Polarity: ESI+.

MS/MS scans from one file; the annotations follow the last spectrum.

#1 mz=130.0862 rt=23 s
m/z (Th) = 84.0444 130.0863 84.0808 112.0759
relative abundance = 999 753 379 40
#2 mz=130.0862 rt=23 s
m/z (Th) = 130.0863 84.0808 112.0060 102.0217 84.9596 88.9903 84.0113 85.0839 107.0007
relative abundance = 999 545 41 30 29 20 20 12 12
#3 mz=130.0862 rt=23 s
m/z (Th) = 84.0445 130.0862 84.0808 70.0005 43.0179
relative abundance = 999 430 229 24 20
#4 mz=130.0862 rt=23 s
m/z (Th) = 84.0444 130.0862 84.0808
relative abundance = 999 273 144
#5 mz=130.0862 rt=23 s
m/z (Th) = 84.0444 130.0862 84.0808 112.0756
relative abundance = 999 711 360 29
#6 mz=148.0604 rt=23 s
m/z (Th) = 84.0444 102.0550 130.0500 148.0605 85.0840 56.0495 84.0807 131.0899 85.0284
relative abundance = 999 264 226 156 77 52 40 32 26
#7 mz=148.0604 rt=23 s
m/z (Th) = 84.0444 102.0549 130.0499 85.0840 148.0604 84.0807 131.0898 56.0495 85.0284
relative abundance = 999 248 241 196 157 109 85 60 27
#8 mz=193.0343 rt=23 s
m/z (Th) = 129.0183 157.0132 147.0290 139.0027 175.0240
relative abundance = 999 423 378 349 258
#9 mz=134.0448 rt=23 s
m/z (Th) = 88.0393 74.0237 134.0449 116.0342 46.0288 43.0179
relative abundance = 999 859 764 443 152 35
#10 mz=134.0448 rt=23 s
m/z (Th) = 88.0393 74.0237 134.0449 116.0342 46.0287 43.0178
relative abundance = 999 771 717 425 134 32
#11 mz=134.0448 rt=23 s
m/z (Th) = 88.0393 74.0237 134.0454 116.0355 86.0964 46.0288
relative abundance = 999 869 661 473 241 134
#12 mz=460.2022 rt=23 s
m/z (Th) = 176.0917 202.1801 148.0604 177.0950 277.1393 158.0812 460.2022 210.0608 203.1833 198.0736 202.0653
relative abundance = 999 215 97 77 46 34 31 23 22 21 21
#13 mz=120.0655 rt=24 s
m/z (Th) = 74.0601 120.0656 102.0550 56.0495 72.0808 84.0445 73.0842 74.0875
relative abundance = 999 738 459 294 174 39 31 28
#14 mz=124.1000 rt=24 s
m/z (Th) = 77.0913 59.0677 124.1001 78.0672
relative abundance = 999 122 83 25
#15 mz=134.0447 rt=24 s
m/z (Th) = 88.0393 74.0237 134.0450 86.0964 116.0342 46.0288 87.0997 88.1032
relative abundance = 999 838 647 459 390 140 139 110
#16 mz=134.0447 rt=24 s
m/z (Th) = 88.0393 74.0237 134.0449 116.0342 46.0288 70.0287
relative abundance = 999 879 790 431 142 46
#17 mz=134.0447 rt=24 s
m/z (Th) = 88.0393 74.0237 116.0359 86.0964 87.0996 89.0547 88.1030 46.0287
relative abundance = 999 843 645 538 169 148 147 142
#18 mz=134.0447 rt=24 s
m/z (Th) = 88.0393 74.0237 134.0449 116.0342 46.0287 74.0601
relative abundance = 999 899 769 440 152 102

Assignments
1 (130.0862): Composition C6H12NO2+; not identified further. Likely class: Carboxylic acids and derivatives.
Peaks: 84.0444: C4H6NO+ loss of C2H6O; 84.0808: C5H10N+ loss of CH2O2; 130.0863: precursor
2 (130.0862): C6H12NO2+; most likely C6H11NO2 as [M+H]+. No structure assigned. Likely class: Carboxylic acids and derivatives.
Chance of each structure for C6H11NO2 [M+H]+: 12% Pipecolic acid, O=C(O)C1CCCCN1; 5% cycloleucine, NC1(C(=O)O)CCCC1; 3% 2-iminohexanoic acid, CCCCC(=N)C(=O)O; 80% none of these
Peaks: 84.0808: C5H10N+ loss of CH2O2; 130.0863: precursor
3 (130.0862): Composition C6H12NO2+; not identified further. Likely class: Carboxylic acids and derivatives.
Peaks: 84.0445: C4H6NO+ loss of C2H6O; 84.0808: C5H10N+ loss of CH2O2; 130.0862: precursor
4 (130.0862): Composition C6H12NO2+; not identified further.
Peaks: 84.0444: C4H6NO+ loss of C2H6O; 84.0808: C5H10N+ loss of CH2O2; 130.0862: precursor
5 (130.0862): Composition C6H12NO2+; not identified further. Likely class: Carboxylic acids and derivatives.
Peaks: 84.0444: C4H6NO+ loss of C2H6O; 84.0808: C5H10N+ loss of CH2O2; 130.0862: precursor
6 (148.0604): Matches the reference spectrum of glutamic acid. Formula C5H9NO4, ion [M+H]+, structure C(=O)(O)CCC(N)C(=O)O. Belongs to Carboxylic acids and derivatives.
Peaks: 56.0495: C3H6N+ loss of C2H4O4; 84.0444: C4H6NO+ loss of CH2O2 + H2O; 85.0284: C4H5O2+ loss of CH5NO2; 102.0550: C4H8NO2+ loss of CH2O2; 130.0500: C5H8NO3+ loss of H2O; 148.0605: precursor
7 (148.0604): [M+H]+, C5H9NO4, NC(CCC(=O)O)C(=O)O, glutamic acid [level 2]. Class: Organic acids and derivatives > Carboxylic acids and derivatives.
Peaks: 56.0495: C3H6N+ loss of C2H4O4; 84.0444: C4H6NO+ loss of CH2O2 + H2O; 85.0284: C4H5O2+ loss of CH5NO2; 102.0549: C4H8NO2+ loss of CH2O2; 130.0499: C5H8NO3+ loss of H2O; 148.0604: precursor
8 (193.0343): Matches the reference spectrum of Citric acid. Formula C6H8O7, ion [M+H]+, structure O=C(O)CC(O)(CC(=O)O)C(=O)O. Compound class: Carboxylic acids and derivatives.
Peaks: 129.0183: C5H5O4+ loss of CH2O2 + H2O; 147.0290: C5H7O5+ loss of CH2O2; 157.0132: C6H5O5+ loss of 2 H2O; 175.0240: C6H7O6+ loss of H2O
9 (134.0448): Level 2: Aspartic acid | C4H7NO4 | [M+H]+ | O=C(O)CC(N)C(=O)O. Belongs to Carboxylic acids and derivatives.
Peaks: 43.0179: C2H3O+ loss of C2H5NO3; 46.0288: CH4NO+ loss of C3H4O3; 74.0237: C2H4NO2+ loss of C2H4O2; 88.0393: C3H6NO2+ loss of CH2O2; 116.0342: C4H6NO3+ loss of H2O; 134.0449: precursor
10 (134.0448): [M+H]+ of C4H7NO4: Aspartic acid, NC(CC(=O)O)C(=O)O. Likely class: Carboxylic acids and derivatives.
Chance of each structure for C4H7NO4 [M+H]+: 96% Aspartic acid, NC(CC(=O)O)C(=O)O; 4% none of these
Peaks: 46.0287: CH4NO+ loss of C3H4O3; 74.0237: C2H4NO2+ loss of C2H4O2; 88.0393: C3H6NO2+ loss of CH2O2; 116.0342: C4H6NO3+ loss of H2O; 134.0449: precursor
11 (134.0448): [M+H]+ of C4H7NO4: Aspartic acid, NC(CC(=O)O)C(=O)O. Likely class: Carboxylic acids and derivatives.
Chance of each structure for C4H7NO4 [M+H]+: 95% Aspartic acid, NC(CC(=O)O)C(=O)O; 5% none of these
Peaks: 46.0288: CH4NO+ loss of C3H4O3; 74.0237: C2H4NO2+ loss of C2H4O2; 88.0393: C3H6NO2+ loss of CH2O2; 134.0454: precursor
12 (460.2022): No confident match or formula.
13 (120.0655): C4H10NO3+; most likely C4H9NO3 as [M+H]+. No structure assigned. Likely class: Carboxylic acids and derivatives.
Chance of each structure for C4H9NO3 [M+H]+: 16% threonine, CC(O)C(N)C(=O)O; 84% none of these
Peaks: 56.0495: C3H6N+ loss of CH2O2 + H2O; 74.0601: C3H8NO+ loss of CH2O2; 102.0550: C4H8NO2+ loss of H2O; 120.0656: precursor
14 (124.1000): Unknown.
15 (134.0447): Putatively Aspartic acid (C4H7NO4, [M+H]+): NC(CC(=O)O)C(=O)O. Compound class: Organic acids and derivatives / Carboxylic acids and derivatives.
Peaks: 46.0288: CH4NO+ loss of C3H4O3; 74.0237: C2H4NO2+ loss of C2H4O2; 88.0393: C3H6NO2+ loss of CH2O2; 116.0342: C4H6NO3+ loss of H2O; 134.0450: precursor
16 (134.0447): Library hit: Aspartic acid; C4H7NO4; [M+H]+; NC(CC(=O)O)C(=O)O. (Organic acids and derivatives > Carboxylic acids and derivatives).
Peaks: 46.0288: CH4NO+ loss of C3H4O3; 70.0287: C3H4NO+ loss of CH2O2 + H2O; 74.0237: C2H4NO2+ loss of C2H4O2; 88.0393: C3H6NO2+ loss of CH2O2; 116.0342: C4H6NO3+ loss of H2O; 134.0449: precursor
17 (134.0447): [M+H]+ of C4H7NO4: Aspartic acid, NC(CC(=O)O)C(=O)O. Likely class: Carboxylic acids and derivatives.
Chance of each structure for C4H7NO4 [M+H]+: 94% Aspartic acid, NC(CC(=O)O)C(=O)O; 6% none of these
Peaks: 46.0287: CH4NO+ loss of C3H4O3; 74.0237: C2H4NO2+ loss of C2H4O2; 88.0393: C3H6NO2+ loss of CH2O2
18 (134.0447): [M+H]+ of C4H7NO4: Aspartic acid, NC(CC(=O)O)C(=O)O. Likely class: Carboxylic acids and derivatives.
Chance of each structure for C4H7NO4 [M+H]+: 96% Aspartic acid, NC(CC(=O)O)C(=O)O; 4% none of these
Peaks: 46.0287: CH4NO+ loss of C3H4O3; 74.0237: C2H4NO2+ loss of C2H4O2; 88.0393: C3H6NO2+ loss of CH2O2; 116.0342: C4H6NO3+ loss of H2O; 134.0449: precursor
